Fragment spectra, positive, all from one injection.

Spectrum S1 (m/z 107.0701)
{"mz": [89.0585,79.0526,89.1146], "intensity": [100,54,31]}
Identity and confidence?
Likely formula C4H10O3 ([M+H]+, ion C4H11O3+). Confidence 0.92. tR 213 s.
Structure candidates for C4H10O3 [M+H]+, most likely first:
0.30 Diethylene glycol, OCCOCCO
0.23 1,2,4-Butanetriol, OCCC(O)CO
0.14 3-methoxypropane-1,2-diol, COCC(O)CO
0.08 1-Deoxy-threitol, CC(O)C(O)CO
0.25 other
Annotated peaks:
89.0585 = C4H9O2+ loss of H2O

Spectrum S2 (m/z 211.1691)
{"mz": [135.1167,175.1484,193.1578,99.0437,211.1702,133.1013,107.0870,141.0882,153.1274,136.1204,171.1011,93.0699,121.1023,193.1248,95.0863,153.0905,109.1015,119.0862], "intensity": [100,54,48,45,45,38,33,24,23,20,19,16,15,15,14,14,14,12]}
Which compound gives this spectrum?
Ion formula C13H23O2+; adduct and structure open. Confidence 1.00. tR 260 s.
Annotated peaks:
93.0699 = C7H9+
95.0863 = C7H11+
99.0437 = C5H7O2+
109.1015 = C8H13+
121.1023 = C9H13+ loss of C4H10O2
133.1013 = C10H13+ loss of C3H10O2
135.1167 = C10H15+ loss of C3H8O2
153.0905 = C9H13O2+ loss of C4H10
153.1274 = C10H17O+ loss of C3H6O
175.1484 = C13H19+ loss of 2 H2O
193.1578 = C13H21O+ loss of H2O
211.1702 = C13H23O2+ precursor

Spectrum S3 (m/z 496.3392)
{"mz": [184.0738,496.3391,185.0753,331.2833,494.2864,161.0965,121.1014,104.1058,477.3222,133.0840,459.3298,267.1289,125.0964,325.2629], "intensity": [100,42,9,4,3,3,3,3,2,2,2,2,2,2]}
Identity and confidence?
LPC 16:0, C24H50NO7P, [M+H]+; lysophosphatidylcholine by its class-specific fragments. Branching and the place of the chain on the backbone are not determined. tR 365 s.
Annotated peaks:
184.0738 = C5H15NO4P+
496.3391 = C24H51NO7P+ precursor

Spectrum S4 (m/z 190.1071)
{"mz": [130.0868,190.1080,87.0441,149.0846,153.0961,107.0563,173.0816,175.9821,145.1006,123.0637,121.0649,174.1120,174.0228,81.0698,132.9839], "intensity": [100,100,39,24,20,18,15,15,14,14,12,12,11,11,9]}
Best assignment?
Ion formula C8H16NO4+; adduct and structure open. Confidence 0.94. tR 548 s.
Annotated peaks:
81.0698 = C6H9+
87.0441 = C4H7O2+
130.0868 = C6H12NO2+ loss of C2H4O2
173.0816 = C8H13O4+ loss of NH3
190.1080 = C8H16NO4+ precursor

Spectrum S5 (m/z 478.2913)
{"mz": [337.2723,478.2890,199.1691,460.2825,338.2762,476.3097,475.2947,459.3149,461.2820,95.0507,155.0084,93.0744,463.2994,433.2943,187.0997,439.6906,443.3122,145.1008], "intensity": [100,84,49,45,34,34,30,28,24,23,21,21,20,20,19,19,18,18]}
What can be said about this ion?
Lipid: LPE 18:2 (C23H44NO7P, [M+H]+). tR 358 s.
Annotated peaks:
145.1008 = C11H13+
187.0997 = C12H13NO+•
199.1691 = C12H23O2+
337.2723 = C21H37O3+
460.2825 = C23H43NO6P+ loss of H2O
478.2890 = C23H45NO7P+ precursor

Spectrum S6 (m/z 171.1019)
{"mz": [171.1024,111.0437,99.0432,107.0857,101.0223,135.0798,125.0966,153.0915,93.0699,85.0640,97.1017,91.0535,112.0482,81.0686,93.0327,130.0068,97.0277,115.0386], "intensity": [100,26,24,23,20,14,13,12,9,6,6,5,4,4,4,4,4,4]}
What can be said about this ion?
Ion formula C9H15O3+; adduct and structure open. Confidence 1.00. tR 262 s.
Annotated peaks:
85.0640 = C5H9O+ loss of C4H6O2
91.0535 = C7H7+ loss of C2H8O3
93.0327 = C6H5O+ loss of C3H10O2
93.0699 = C7H9+ loss of C2H6O3
97.0277 = C5H5O2+ loss of C4H10O
97.1017 = C7H13+ loss of C2H2O3
99.0432 = C5H7O2+ loss of C4H8O
101.0223 = C4H5O3+ loss of C5H10
107.0857 = C8H11+ loss of CH2O2 + H2O
111.0437 = C6H7O2+ loss of C3H8O
115.0386 = C5H7O3+ loss of C4H8
125.0966 = C8H13O+ loss of CH2O2
135.0798 = C9H11O+ loss of 2 H2O
153.0915 = C9H13O2+ loss of H2O
171.1024 = C9H15O3+ precursor

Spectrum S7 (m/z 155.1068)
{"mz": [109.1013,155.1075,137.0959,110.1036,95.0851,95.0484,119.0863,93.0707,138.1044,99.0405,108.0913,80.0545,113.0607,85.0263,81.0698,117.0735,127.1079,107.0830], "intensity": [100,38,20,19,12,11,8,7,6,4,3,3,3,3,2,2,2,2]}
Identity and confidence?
Ion formula C9H15O2+; adduct and structure open. Confidence 1.00. tR 282 s.
Annotated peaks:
93.0707 = C7H9+ loss of C2H6O2
95.0484 = C6H7O+ loss of C3H8O
95.0851 = C7H11+ loss of C2H4O2
109.1013 = C8H13+ loss of CH2O2
119.0863 = C9H11+ loss of 2 H2O
137.0959 = C9H13O+ loss of H2O
155.1075 = C9H15O2+ precursor

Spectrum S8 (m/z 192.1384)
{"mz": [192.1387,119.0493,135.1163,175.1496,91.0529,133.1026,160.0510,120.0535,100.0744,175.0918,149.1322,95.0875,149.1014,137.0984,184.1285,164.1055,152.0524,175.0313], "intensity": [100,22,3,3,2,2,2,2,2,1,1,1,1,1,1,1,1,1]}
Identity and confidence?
Ion formula C12H18NO+; adduct and structure open. Confidence 1.00. tR 276 s.
Annotated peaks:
119.0493 = C8H7O+ loss of C4H11N
135.1163 = C10H15+ loss of C2H3NO
149.1322 = C11H17+ loss of HNCO
192.1387 = C12H18NO+ precursor

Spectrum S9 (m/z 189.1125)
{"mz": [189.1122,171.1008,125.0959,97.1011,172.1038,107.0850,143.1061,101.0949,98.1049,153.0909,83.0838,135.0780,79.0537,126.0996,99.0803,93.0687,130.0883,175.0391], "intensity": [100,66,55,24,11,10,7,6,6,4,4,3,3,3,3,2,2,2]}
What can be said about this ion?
C9H16O4, seen as [M+H]+. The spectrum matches Azelaic acid, O=C(O)CCCCCCCC(=O)O (MSI level 2). In shorthand, FA 9:1;O2. Stereochemistry is not determined. Compound class: Fatty Acyls. tR 217 s.
Annotated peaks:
93.0687 = C7H9+ loss of C2H8O4
97.1011 = C7H13+ loss of C2H4O4
101.0949 = C6H13O+ loss of C3H4O3
107.0850 = C8H11+ loss of CH6O4
125.0959 = C8H13O+ loss of CH2O2 + H2O
143.1061 = C8H15O2+ loss of CH2O2
153.0909 = C9H13O2+ loss of 2 H2O
171.1008 = C9H15O3+ loss of H2O
189.1122 = C9H17O4+ precursor

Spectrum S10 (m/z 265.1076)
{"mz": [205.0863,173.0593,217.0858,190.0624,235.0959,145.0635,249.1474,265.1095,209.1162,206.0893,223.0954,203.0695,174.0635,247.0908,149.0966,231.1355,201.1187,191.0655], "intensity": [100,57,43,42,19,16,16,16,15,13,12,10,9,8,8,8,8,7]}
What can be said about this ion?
Ion formula C14H17O5+; adduct and structure open. Confidence 1.00. tR 215 s.
Structure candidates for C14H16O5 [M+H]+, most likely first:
0.13 COC(=O)C=CC=Cc1cc(OC)c(O)c(OC)c1
0.87 other
Annotated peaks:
149.0966 = C10H13O+
173.0593 = C11H9O2+ loss of C3H8O3
190.0624 = C11H10O3+•
203.0695 = C12H11O3+ loss of C2H6O2
205.0863 = C12H13O3+ loss of C2H4O2
209.1162 = C12H17O3+ loss of C2O2
217.0858 = C13H13O3+ loss of CH4O2
223.0954 = C12H15O4+ loss of C2H2O
235.0959 = C13H15O4+ loss of CH2O
265.1095 = C14H17O5+ precursor

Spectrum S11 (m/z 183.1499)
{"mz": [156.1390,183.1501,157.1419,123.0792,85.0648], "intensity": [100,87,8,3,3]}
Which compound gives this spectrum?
Likely formula C10H18N2O ([M+H]+, ion C10H19N2O+). Confidence 0.96. tR 219 s.
Annotated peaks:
156.1390 = C9H18NO+ loss of HCN
183.1501 = C10H19N2O+ precursor

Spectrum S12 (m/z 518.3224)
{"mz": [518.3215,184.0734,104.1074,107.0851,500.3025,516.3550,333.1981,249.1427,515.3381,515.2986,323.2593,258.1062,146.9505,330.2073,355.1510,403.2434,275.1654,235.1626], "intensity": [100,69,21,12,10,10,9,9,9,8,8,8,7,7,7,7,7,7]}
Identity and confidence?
Lipid: LPC 18:3 (C26H48NO7P, [M+H]+). The chain is known only by its carbons and double bonds. tR 343 s.
Annotated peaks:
104.1074 = C5H14NO+
107.0851 = C8H11+
184.0734 = C5H15NO4P+
275.1654 = C17H23O3+
323.2593 = C20H35O3+
518.3215 = C26H49NO7P+ precursor

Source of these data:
Sample origin: Homo sapiens
Mass spectrometer: maXis
Material: house wall surface swab
Title: Amazon urbanization skin and environmental samples
Accession: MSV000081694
